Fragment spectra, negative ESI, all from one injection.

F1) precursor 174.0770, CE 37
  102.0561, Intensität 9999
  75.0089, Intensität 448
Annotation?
Ion C7H12NO4-, likely [M-H]- of C7H13NO4; structure open. Class: Carboxylic acids and derivatives. Confidence 0.98. Eluted at 1673 s.
Fragment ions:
- 75.0089 C2H3O3- (C5H9NO lost)
- 102.0561 C4H8NO2- (C3H4O2 lost)

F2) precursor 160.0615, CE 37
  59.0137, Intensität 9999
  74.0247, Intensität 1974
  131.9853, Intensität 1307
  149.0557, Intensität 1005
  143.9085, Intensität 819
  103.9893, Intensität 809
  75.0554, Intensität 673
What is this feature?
Composition C6H10NO4-; not identified further. Confidence 0.99. Eluted at 1689 s.
Fragment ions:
- 59.0137 C2H3O2- (C4H7NO2 lost)
- 74.0247 C2H4NO2- (C4H6O2 lost)

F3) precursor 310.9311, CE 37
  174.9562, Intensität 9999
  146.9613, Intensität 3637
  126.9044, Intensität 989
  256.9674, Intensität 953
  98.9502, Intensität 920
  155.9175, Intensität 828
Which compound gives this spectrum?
Unknown. Eluted at 1668 s.

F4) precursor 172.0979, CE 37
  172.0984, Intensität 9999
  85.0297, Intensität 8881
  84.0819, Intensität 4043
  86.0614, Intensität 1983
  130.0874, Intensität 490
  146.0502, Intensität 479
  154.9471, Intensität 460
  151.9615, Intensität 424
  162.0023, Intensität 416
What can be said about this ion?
Composition C8H14NO3-; not identified further. Confidence 1.00. Eluted at 1652 s.
Fragment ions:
- 84.0819 C5H10N- (C3H4O3 lost)
- 85.0297 C4H5O2- (C4H9NO lost)
- 86.0614 C4H8NO- (C4H6O2 lost)
- 130.0874 C6H12NO2- (C2H2O lost)
- 172.0984 C8H14NO3- (precursor)

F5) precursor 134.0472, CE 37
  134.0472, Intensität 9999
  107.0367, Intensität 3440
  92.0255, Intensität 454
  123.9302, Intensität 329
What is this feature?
Composition C5H4N5-; not identified further. Confidence 1.00. Eluted at 1656 s.
Fragment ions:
- 92.0255 C4H2N3- (CH2N2 lost)
- 107.0367 C4H3N4- (HCN lost)
- 134.0472 C5H4N5- (precursor)

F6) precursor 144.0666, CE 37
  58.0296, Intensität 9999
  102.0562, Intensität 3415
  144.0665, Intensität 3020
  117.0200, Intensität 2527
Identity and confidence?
Ion C6H10NO3-, likely [M-H]- of C6H11NO3; structure open. Confidence 1.00. Eluted at 1717 s.
Ranked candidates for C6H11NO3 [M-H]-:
- 4-acetamidobutanoate, CC(=O)NCCCC(=O)O, p=0.31
- 3-acetamidobutanoic acid, CC(=O)NC(C)CC(=O)O, p=0.12
- 2-acetamidobutanoic acid, CCC(NC(C)=O)C(=O)O, p=0.06
- other, p=0.51
Fragment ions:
- 58.0296 C2H4NO- (C4H6O2 lost)
- 102.0562 C4H8NO2- (C2H2O lost)
- 144.0665 C6H10NO3- (precursor)

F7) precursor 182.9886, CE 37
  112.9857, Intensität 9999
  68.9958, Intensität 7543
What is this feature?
Composition C3HF6O2-; not identified further. Confidence 1.00. Eluted at 1653 s.
Fragment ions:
- 68.9958 CF3- (C2HF3O2 lost)
- 112.9857 C2F3O2- (CHF3 lost)

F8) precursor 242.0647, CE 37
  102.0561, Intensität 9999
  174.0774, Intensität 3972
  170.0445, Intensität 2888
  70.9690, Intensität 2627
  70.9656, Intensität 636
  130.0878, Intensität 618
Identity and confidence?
Ion C8H13NNaO6-, likely [M-H+HCOONa]- of C7H13NO4; structure open. This ion alone may not settle the call. Confidence 0.92. Eluted at 1724 s.
Fragment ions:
- 102.0561 C4H8NO2- (C4H5NaO4 lost)
- 130.0878 C6H12NO2- (C2HNaO4 lost)
- 174.0774 C7H12NO4- (CHNaO2 lost)

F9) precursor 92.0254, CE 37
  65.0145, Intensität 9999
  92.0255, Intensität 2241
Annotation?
Ion C4H2N3-, likely [M-H]- of C4H3N3; structure open. Confidence 0.99. Eluted at 1663 s.
Ranked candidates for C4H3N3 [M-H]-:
- 2-(aminomethylidene)propanedinitrile, N#CC(C#N)=CN, p=0.29
- 2-aminobut-2-enedinitrile, N#CC=C(N)C#N, p=0.05
- 1H-pyrazole-4-carbonitrile, N#Cc1cn[nH]c1, p=0.04
- other, p=0.62
Fragment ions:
- 65.0145 C3HN2- (HCN lost)
- 92.0255 C4H2N3- (precursor)

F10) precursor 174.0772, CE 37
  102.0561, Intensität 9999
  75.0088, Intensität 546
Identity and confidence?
Ion C7H12NO4-, likely [M-H]- of C7H13NO4; structure open. Confidence 0.98. Eluted at 1698 s.
Fragment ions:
- 75.0088 C2H3O3- (C5H9NO lost)
- 102.0561 C4H8NO2- (C3H4O2 lost)

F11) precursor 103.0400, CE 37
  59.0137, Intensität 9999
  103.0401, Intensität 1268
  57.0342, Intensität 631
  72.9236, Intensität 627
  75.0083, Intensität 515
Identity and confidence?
Composition C4H7O3-; not identified further. Confidence 0.99. Eluted at 1671 s.
Fragment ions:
- 57.0342 C3H5O- (CH2O2 lost)
- 59.0137 C2H3O2- (C2H4O lost)
- 75.0083 C2H3O3- (C2H4 lost)
- 103.0401 C4H7O3- (precursor)

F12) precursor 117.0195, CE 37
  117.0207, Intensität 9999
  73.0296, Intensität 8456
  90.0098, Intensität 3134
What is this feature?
Composition C4H5O4-; not identified further. Confidence 1.00. Eluted at 1667 s.
Fragment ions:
- 73.0296 C3H5O2- (CO2 lost)
- 117.0207 C4H5O4- (precursor)

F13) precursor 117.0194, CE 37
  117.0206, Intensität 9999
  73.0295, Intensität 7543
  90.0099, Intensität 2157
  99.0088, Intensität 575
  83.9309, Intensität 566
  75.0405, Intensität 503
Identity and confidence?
Ion C4H5O4-, likely [M-H]- of C4H6O4; structure open. Confidence 0.99. Eluted at 1692 s.
Ranked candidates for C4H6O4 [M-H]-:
- Succinic acid, O=C(O)CCC(=O)O, p=0.30
- Methylmalonic acid, CC(C(=O)O)C(=O)O, p=0.04
- other, p=0.66
Fragment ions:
- 73.0295 C3H5O2- (CO2 lost)
- 99.0088 C4H3O3- (H2O lost)
- 117.0206 C4H5O4- (precursor)

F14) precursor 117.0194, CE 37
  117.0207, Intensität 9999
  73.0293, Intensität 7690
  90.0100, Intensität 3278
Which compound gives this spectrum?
Ion C4H5O4-, likely [M-H]- of C4H6O4; structure open. Confidence 0.99. Eluted at 1721 s.
Ranked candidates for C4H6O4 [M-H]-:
- Succinic acid, O=C(O)CCC(=O)O, p=0.30
- Methylmalonic acid, CC(C(=O)O)C(=O)O, p=0.04
- other, p=0.66
Fragment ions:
- 73.0293 C3H5O2- (CO2 lost)
- 117.0207 C4H5O4- (precursor)

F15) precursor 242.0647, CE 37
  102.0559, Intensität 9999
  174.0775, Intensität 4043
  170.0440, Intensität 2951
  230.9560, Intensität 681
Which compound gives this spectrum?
Ion C8H13NNaO6-, likely [M-H+HCOONa]- of C7H13NO4; structure open. This ion alone may not settle the call. Confidence 0.92. Eluted at 1647 s.
Fragment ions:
- 102.0559 C4H8NO2- (C4H5NaO4 lost)
- 170.0440 C5H9NNaO4- (C3H4O2 lost)
- 174.0775 C7H12NO4- (CHNaO2 lost)

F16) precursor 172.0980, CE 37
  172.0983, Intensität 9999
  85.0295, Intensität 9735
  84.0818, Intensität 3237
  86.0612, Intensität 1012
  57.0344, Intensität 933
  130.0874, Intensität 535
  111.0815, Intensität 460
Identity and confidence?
Ion C8H14NO3-, likely [M-H]- of C8H15NO3; structure open. Confidence 0.99. Eluted at 1701 s.
Ranked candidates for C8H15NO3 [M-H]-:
- CC(C)(C(=O)O)N1CCOCC1, p=0.33
- other, p=0.67
Fragment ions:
- 57.0344 C3H5O- (C5H9NO2 lost)
- 84.0818 C5H10N- (C3H4O3 lost)
- 85.0295 C4H5O2- (C4H9NO lost)
- 86.0612 C4H8NO- (C4H6O2 lost)
- 111.0815 C7H11O- (CH3NO2 lost)
- 130.0874 C6H12NO2- (C2H2O lost)
- 172.0983 C8H14NO3- (precursor)

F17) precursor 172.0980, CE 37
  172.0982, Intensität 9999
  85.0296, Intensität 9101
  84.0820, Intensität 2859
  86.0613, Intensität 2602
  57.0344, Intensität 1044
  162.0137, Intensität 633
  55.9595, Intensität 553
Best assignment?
Composition C8H14NO3-; not identified further. Confidence 1.00. Eluted at 1726 s.
Fragment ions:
- 57.0344 C3H5O- (C5H9NO2 lost)
- 84.0820 C5H10N- (C3H4O3 lost)
- 85.0296 C4H5O2- (C4H9NO lost)
- 86.0613 C4H8NO- (C4H6O2 lost)
- 172.0982 C8H14NO3- (precursor)

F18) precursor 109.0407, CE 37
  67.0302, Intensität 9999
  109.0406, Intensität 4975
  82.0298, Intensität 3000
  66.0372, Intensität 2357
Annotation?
Ion C5H5N2O-, likely [M-H]- of C5H6N2O; structure open. Confidence 0.99. Eluted at 1674 s.
Fragment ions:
- 67.0302 C3H3N2- (C2H2O lost)
- 82.0298 C4H4NO- (HCN lost)
- 109.0406 C5H5N2O- (precursor)

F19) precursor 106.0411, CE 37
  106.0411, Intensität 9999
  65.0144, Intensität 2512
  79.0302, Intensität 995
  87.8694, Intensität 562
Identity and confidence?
Ion C5H4N3-, likely [M-H]- of C5H5N3; structure open. Confidence 0.95. Eluted at 1693 s.
Ranked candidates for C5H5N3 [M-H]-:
- 5H-imidazo[1,2-b]pyrazole, c1cn2[nH]ccc2n1, p=0.07
- 5-methyl-1H-pyrazole-3-carbonitrile, Cc1cc(C#N)n[nH]1, p=0.04
- other, p=0.89
Fragment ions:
- 65.0144 C3HN2- (C2H3N lost)
- 79.0302 C4H3N2- (HCN lost)
- 106.0411 C5H4N3- (precursor)

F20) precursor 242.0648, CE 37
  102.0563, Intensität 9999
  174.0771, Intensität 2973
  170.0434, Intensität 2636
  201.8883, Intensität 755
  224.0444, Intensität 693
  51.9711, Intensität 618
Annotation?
Ion C8H13NNaO6-, likely [M-H+HCOONa]- of C7H13NO4; structure open. Class: Carboxylic acids and derivatives. This ion alone may not settle the call. Confidence 0.92. Eluted at 1699 s.
Fragment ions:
- 102.0563 C4H8NO2- (C4H5NaO4 lost)
- 170.0434 C5H9NNaO4- (C3H4O2 lost)
- 174.0771 C7H12NO4- (CHNaO2 lost)

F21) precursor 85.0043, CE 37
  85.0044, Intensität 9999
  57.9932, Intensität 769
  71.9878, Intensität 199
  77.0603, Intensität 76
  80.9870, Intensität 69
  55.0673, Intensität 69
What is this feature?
Ion C2HN2O2-, likely [M-H]- of C2H2N2O2; structure open. Confidence 0.90. Eluted at 1636 s.
Ranked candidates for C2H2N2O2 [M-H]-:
- 1-cyano-N-hydroxyformamide, N#CC(=O)NO, p=0.24
- other, p=0.76
Fragment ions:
- 57.9932 CNO2- (HCN lost)
- 85.0044 C2HN2O2- (precursor)

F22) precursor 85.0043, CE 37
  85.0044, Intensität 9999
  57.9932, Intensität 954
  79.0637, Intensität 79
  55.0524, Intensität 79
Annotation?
Ion C2HN2O2-, likely [M-H]- of C2H2N2O2; structure open. Confidence 0.93. Eluted at 1710 s.
Ranked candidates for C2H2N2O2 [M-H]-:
- 1-cyano-N-hydroxyformamide, N#CC(=O)NO, p=0.24
- other, p=0.76
Fragment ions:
- 57.9932 CNO2- (HCN lost)
- 85.0044 C2HN2O2- (precursor)

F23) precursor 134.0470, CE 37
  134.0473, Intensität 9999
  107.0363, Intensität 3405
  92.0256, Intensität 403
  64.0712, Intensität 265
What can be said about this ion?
Composition C5H4N5-; not identified further. Confidence 1.00. Eluted at 1681 s.
Fragment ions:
- 92.0256 C4H2N3- (CH2N2 lost)
- 107.0363 C4H3N4- (HCN lost)
- 134.0473 C5H4N5- (precursor)

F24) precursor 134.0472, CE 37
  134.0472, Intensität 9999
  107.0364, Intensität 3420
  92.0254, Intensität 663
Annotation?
Composition C5H4N5-; not identified further. Confidence 1.00. Eluted at 1706 s.
Fragment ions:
- 92.0254 C4H2N3- (CH2N2 lost)
- 107.0364 C4H3N4- (HCN lost)
- 134.0472 C5H4N5- (precursor)

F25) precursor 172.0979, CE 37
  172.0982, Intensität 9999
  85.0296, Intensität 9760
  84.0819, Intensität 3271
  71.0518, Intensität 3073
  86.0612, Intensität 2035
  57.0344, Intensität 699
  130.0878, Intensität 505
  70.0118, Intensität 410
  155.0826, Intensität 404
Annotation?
Composition C8H14NO3-; not identified further. Confidence 1.00. Eluted at 1676 s.
Fragment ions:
- 57.0344 C3H5O- (C5H9NO2 lost)
- 84.0819 C5H10N- (C3H4O3 lost)
- 85.0296 C4H5O2- (C4H9NO lost)
- 86.0612 C4H8NO- (C4H6O2 lost)
- 130.0878 C6H12NO2- (C2H2O lost)
- 172.0982 C8H14NO3- (precursor)

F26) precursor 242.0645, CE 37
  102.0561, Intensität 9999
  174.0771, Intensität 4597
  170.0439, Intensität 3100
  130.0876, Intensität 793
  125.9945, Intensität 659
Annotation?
Ion C8H13NNaO6-, likely [M-H+HCOONa]- of C7H13NO4; structure open. This ion alone may not settle the call. Confidence 0.92. Eluted at 1673 s.
Fragment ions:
- 102.0561 C4H8NO2- (C4H5NaO4 lost)
- 130.0876 C6H12NO2- (C2HNaO4 lost)
- 170.0439 C5H9NNaO4- (C3H4O2 lost)
- 174.0771 C7H12NO4- (CHNaO2 lost)

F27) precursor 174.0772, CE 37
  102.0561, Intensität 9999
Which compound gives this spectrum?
Ion C7H12NO4-, likely [M-H]- of C7H13NO4; structure open. Class: Carboxylic acids and derivatives. Confidence 0.98. Eluted at 1722 s.
Fragment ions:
- 102.0561 C4H8NO2- (C3H4O2 lost)

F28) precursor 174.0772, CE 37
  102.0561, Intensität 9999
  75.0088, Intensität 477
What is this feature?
Ion C7H12NO4-, likely [M-H]- of C7H13NO4; structure open. Class: Carboxylic acids and derivatives. Confidence 0.98. Eluted at 1648 s.
Fragment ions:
- 75.0088 C2H3O3- (C5H9NO lost)
- 102.0561 C4H8NO2- (C3H4O2 lost)

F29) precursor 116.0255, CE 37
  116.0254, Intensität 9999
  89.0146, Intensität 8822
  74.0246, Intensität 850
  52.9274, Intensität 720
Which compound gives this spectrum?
Ion C6H2N3-, likely [M-H]- of C6H3N3; structure open. Confidence 0.91. Eluted at 1722 s.

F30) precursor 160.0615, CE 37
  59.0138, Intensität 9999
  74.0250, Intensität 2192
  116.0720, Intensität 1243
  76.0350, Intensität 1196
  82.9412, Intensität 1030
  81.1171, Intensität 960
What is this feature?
Composition C6H10NO4-; not identified further. Confidence 1.00. Eluted at 1661 s.
Fragment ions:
- 59.0138 C2H3O2- (C4H7NO2 lost)
- 74.0250 C2H4NO2- (C4H6O2 lost)
- 116.0720 C5H10NO2- (CO2 lost)

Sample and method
Organism: Mus musculus
MS platform: Thermo Q Exactive Plus Orbitrap
Genotype: GLS2 knockout
Material: primary hepatocytes
Treatment: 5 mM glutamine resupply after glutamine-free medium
Time: 60 min after glutamine
Sample: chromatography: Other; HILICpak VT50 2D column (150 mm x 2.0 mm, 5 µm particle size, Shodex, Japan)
Study: GLS2KO vs WT mouse hepatocytes
Repository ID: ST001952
